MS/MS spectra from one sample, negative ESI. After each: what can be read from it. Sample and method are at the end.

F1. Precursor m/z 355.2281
{61.9884, 89}  {133.1023, 50}(C10H13-)  {163.1129, 999}(C11H15O-)  {179.1078, 874}(C11H15O2-)  {337.2177, 62}(C23H29O2-)  {355.2284, 784}(precursor)
ID: Ion C23H31O3-, likely [M-H]- of C23H32O3; structure open. Collision energy 27.5.
Chance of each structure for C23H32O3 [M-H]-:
- 0.07 Cc1cc(Cc2cc(C)cc(C(C)(C)CO)c2O)c(O)c(C(C)(C)C)c1 (in silico)
- 0.06 Cc1cc(Cc2cc(CO)cc(C(C)(C)C)c2O)c(O)c(C(C)(C)C)c1 (in silico)
- 0.87 none of these

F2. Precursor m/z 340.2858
{61.9883, 24}  {84.0455, 83}(C4H6NO-)  {92.1175, 16}  {100.0768, 20}  {102.0560, 781}(C4H8NO2-)  {163.1127, 23}  {164.1158, 22}  {237.2228, 24}  {254.2494, 83}(C16H32NO-)  {294.2803, 54}(C19H36NO-)  {296.2960, 324}(C19H38NO-)  {322.2762, 45}  {340.2857, 999}(precursor)
ID: Ion formula C20H38NO3-; adduct and structure open. Collision energy 27.5.

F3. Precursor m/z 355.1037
{59.0139, 382}(C2H3O2-)  {71.0138, 256}(C3H3O2-)  {85.0294, 59}(C4H5O2-)  {89.0244, 149}(C3H5O3-)  {101.0242, 52}(C4H5O3-)  {113.0244, 65}(C5H5O3-)  {117.0345, 38}  {132.0217, 105}  {133.0292, 63}(C8H5O2-)  {134.0374, 999}(C8H6O2-•)  {147.0453, 88}(C9H7O2-)  {148.0532, 21}  {149.0610, 201}(C9H9O2-)  {160.0166, 597}  {175.0400, 534}(C10H7O3-)  {176.0479, 171}(C10H8O3-•)  {177.0199, 34}  {178.0274, 121}(C9H6O4-•)  {188.0477, 43}  {191.0715, 162}(C11H11O3-)  {193.0507, 869}(C10H9O4-)  {207.0664, 35}  {221.0815, 52}(C12H13O4-)  {235.0615, 313}(C12H11O5-)  {247.0611, 41}(C13H11O5-)  {265.0719, 287}(C13H13O6-)  {295.0826, 436}(C14H15O7-)  {355.1041, 36}(precursor)
ID: Ion formula C16H19O9-; adduct and structure open. Collision energy 27.5.

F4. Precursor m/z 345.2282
{57.0345, 12}(C3H5O-)  {58.0059, 11}  {59.0137, 33}(C2H3O2-)  {84.0218, 34}  {97.0658, 8}(C6H9O-)  {99.0815, 39}(C6H11O-)  {113.0969, 9}(C7H13O-)  {125.0973, 61}(C8H13O-)  {127.1129, 35}(C8H15O-)  {129.0921, 31}(C7H13O2-)  {137.0973, 21}(C9H13O-)  {139.1131, 10}(C9H15O-)  {141.0922, 9}(C8H13O2-)  {155.1076, 23}(C9H15O2-)  {169.1235, 10}(C10H17O2-)  {171.1027, 170}(C9H15O3-)  {185.1184, 55}(C10H17O3-)  {197.1186, 45}(C11H17O3-)  {201.1133, 72}(C10H17O4-)  {209.1187, 28}  {213.1138, 12}(C11H17O4-)  {215.1293, 21}(C11H19O4-)  {247.2068, 58}(C17H27O-)  {265.2170, 52}(C17H29O2-)  {291.1974, 41}  {309.2072, 71}(C18H29O4-)  {327.2179, 120}(C18H31O5-)  {345.2285, 999}(precursor)
ID: Ion C18H33O6-, likely [M-H]- of C18H34O6; structure open. Collision energy 27.5.
Chance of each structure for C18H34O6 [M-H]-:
- 0.19 CCCCCC(O)C(O)C1OC1C(O)CCCCCCCC(=O)O
- 0.81 none of these

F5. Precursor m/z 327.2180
{57.0344, 424}(C3H5O-)  {58.0059, 182}  {59.0139, 807}(C2H3O2-)  {61.9884, 111}  {71.0138, 155}(C3H3O2-)  {83.0501, 109}(C5H7O-)  {97.0653, 136}(C6H9O-)  {113.0974, 145}(C7H13O-)  {123.0817, 103}(C8H11O-)  {125.0967, 215}(C8H13O-)  {127.1123, 167}(C8H15O-)  {137.0976, 122}(C9H13O-)  {139.1131, 120}(C9H15O-)  {151.1131, 173}(C10H15O-)  {155.1077, 431}(C9H15O2-)  {163.1137, 110}  {165.1281, 127}(C11H17O-)  {167.1068, 206}(C10H15O2-)  {171.1029, 999}(C9H15O3-)  {172.8410, 102}  {181.1239, 214}(C11H17O2-)  {185.1186, 597}(C10H17O3-)  {197.1190, 125}(C11H17O3-)  {209.1196, 157}  {263.2016, 173}(C17H27O2-)  {291.1956, 366}(C18H27O3-)  {309.2014, 195}  {327.2177, 142}(precursor)
ID: Ion formula C18H31O5-; adduct and structure open. Collision energy 27.5.

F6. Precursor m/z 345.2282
{57.0345, 22}  {58.0060, 41}  {59.0138, 138}(C2H3O2-)  {84.0217, 20}  {92.1242, 20}  {99.0813, 52}(C6H11O-)  {113.0976, 99}(C7H13O-)  {125.0971, 99}(C8H13O-)  {127.1127, 114}(C8H15O-)  {129.0921, 24}  {137.0974, 25}  {141.0919, 47}(C8H13O2-)  {141.1285, 23}  {143.1080, 28}  {151.1132, 19}  {155.1077, 71}(C9H15O2-)  {169.1235, 22}  {171.1026, 392}(C9H15O3-)  {185.1179, 156}(C10H17O3-)  {197.1188, 115}(C11H17O3-)  {201.1135, 478}(C10H17O4-)  {209.1189, 22}  {213.1133, 181}(C11H17O4-)  {215.1289, 907}(C11H19O4-)  {291.1974, 46}  {309.2080, 65}  {327.2178, 433}(C18H31O5-)  {345.2286, 999}(precursor)
ID: Ion C18H33O6-, likely [M-H]- of C18H34O6; structure open. Collision energy 27.5.
Chance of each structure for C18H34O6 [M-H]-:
- 0.11 CCCCCC(O)C(O)C1OC1C(O)CCCCCCCC(=O)O
- 0.89 none of these

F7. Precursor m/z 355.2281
{147.0815, 24}  {163.1127, 51}(C11H15O-)  {265.1231, 24}  {280.1469, 70}  {307.1710, 40}(C21H23O2-)  {322.1926, 23}  {337.2176, 999}(C23H29O2-)  {338.2212, 34}  {355.2289, 21}(precursor)
ID: Ion C23H31O3-, likely [M-H]- of C23H32O3; structure open. Collision energy 27.5.
Chance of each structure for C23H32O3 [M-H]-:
- 0.15 Cc1cc(O)c(C(C)(C)C)cc1C(O)c1cc(C(C)(C)C)c(O)cc1C (in silico)
- 0.03 Cc1cc(C(O)c2cc(C)c(O)c(C(C)(C)C)c2)cc(C(C)(C)C)c1O (in silico)
- 0.82 none of these

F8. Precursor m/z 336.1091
{85.0295, 35}  {87.0086, 48}(C3H3O3-)  {111.0089, 50}(C5H3O3-)  {119.0501, 35}  {128.0508, 35}  {130.0661, 599}(C9H8N-)  {146.0611, 150}(C9H8NO-)  {156.0456, 42}(C10H6NO-)  {161.0459, 29}  {163.0402, 36}  {174.0560, 999}(C10H8NO2-)  {179.0562, 30}  {191.0569, 28}
ID: Ion C16H18NO7-, likely [M-H]- of C16H19NO7; structure open. Collision energy 27.5.
Chance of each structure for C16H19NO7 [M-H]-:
- 0.23 1-DL-(Indole-3-acetyl)-myo-inositol, O=C(Cc1c[nH]c2ccccc12)OC1C(O)C(O)C(O)C(O)C1O
- 0.11 Iaa-glucose, O=C(Cc1c[nH]c2ccccc12)OC1OC(CO)C(O)C(O)C1O
- 0.04 O=CC(O)C(O)C(O)C(O)COC(=O)Cc1c[nH]c2ccccc12
- 0.62 none of these

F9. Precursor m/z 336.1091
{59.0138, 54}(C2H3O2-)  {67.0188, 21}  {71.0136, 24}  {78.9590, 27}  {82.9541, 661}  {84.9510, 93}  {85.0295, 84}(C4H5O2-)  {93.0343, 72}(C6H5O-)  {98.9559, 24}  {111.0088, 263}(C5H3O3-)  {119.0500, 63}(C8H7O-)  {128.0505, 23}  {130.0661, 500}(C9H8N-)  {135.0449, 47}(C8H7O2-)  {136.0484, 60}  {146.0612, 92}(C9H8NO-)  {154.9984, 21}  {161.0245, 69}(C9H5O3-)  {162.0279, 100}  {163.0402, 71}(C9H7O3-)  {173.0095, 23}  {173.0453, 229}(C7H9O5-)  {174.0560, 999}(C10H8NO2-)  {253.0716, 47}(C12H13O6-)  {254.0755, 129}
ID: Ion C16H18NO7-, likely [M-H]- of C16H19NO7; structure open. Collision energy 27.5.
Chance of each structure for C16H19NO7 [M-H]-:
- 0.32 Iaa-glucose, O=C(Cc1c[nH]c2ccccc12)OC1OC(CO)C(O)C(O)C1O
- 0.06 1-DL-(Indole-3-acetyl)-myo-inositol, O=C(Cc1c[nH]c2ccccc12)OC1C(O)C(O)C(O)C(O)C1O
- 0.05 N-glucopyranosyl indole-3-acetic acid, O=C(O)Cc1cn(C2OC(CO)C(O)C(O)C2O)c2ccccc12
- 0.57 none of these

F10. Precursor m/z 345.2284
{58.0060, 17}  {59.0140, 41}(C2H3O2-)  {84.0217, 22}  {99.0814, 17}(C6H11O-)  {111.0816, 8}  {113.0974, 53}(C7H13O-)  {125.0971, 32}(C8H13O-)  {127.1126, 20}(C8H15O-)  {129.0920, 10}  {137.0973, 21}(C9H13O-)  {141.0926, 66}(C8H13O2-)  {143.1078, 21}(C8H15O2-)  {155.1081, 9}  {171.1026, 366}(C9H15O3-)  {185.1184, 61}(C10H17O3-)  {197.1181, 56}(C11H17O3-)  {201.1135, 77}(C10H17O4-)  {209.1183, 8}  {213.1134, 25}(C11H17O4-)  {215.1292, 75}(C11H19O4-)  {327.2185, 85}  {345.2285, 999}(precursor)
ID: Ion C18H33O6-, likely [M-H]- of C18H34O6; structure open. Collision energy 27.5.
Chance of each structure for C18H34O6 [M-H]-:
- 0.20 CCCCCC(O)C(O)C1OC1C(O)CCCCCCCC(=O)O
- 0.80 none of these

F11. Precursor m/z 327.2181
{57.0345, 79}(C3H5O-)  {59.0138, 26}(C2H3O2-)  {71.0138, 18}(C3H3O2-)  {84.0216, 58}  {97.0657, 66}(C6H9O-)  {99.0815, 76}(C6H11O-)  {111.0815, 17}(C7H11O-)  {113.0972, 71}(C7H13O-)  {125.0972, 400}(C8H13O-)  {127.1131, 80}(C8H15O-)  {129.0924, 17}(C7H13O2-)  {137.0974, 26}(C9H13O-)  {139.1131, 17}(C9H15O-)  {143.1079, 336}(C8H15O2-)  {155.1073, 86}(C9H15O2-)  {165.0924, 18}(C10H13O2-)  {171.1026, 259}(C9H15O3-)  {185.1180, 151}(C10H17O3-)  {187.0978, 21}(C9H15O4-)  {197.1184, 124}(C11H17O3-)  {201.1135, 288}(C10H17O4-)  {209.1189, 21}(C12H17O3-)  {265.2174, 231}(C17H29O2-)  {283.2275, 90}(C17H31O3-)  {291.1970, 46}(C18H27O3-)  {299.2243, 44}  {309.2069, 96}(C18H29O4-)  {327.2184, 999}(precursor)
ID: Ion C18H31O5-, likely [M-H]- of C18H32O5; structure open. Collision energy 27.5.

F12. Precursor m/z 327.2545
{185.0071, 29}  {281.2487, 999}(C18H33O2-)  {282.2525, 25}
ID: Ion formula C19H35O4-; adduct and structure open. Collision energy 27.5.

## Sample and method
Species named by the depositors: Zea mays
MS platform: Q Exactive
Dataset: Reference metabolome of Zea mays, several tissues, redundant spectra removed
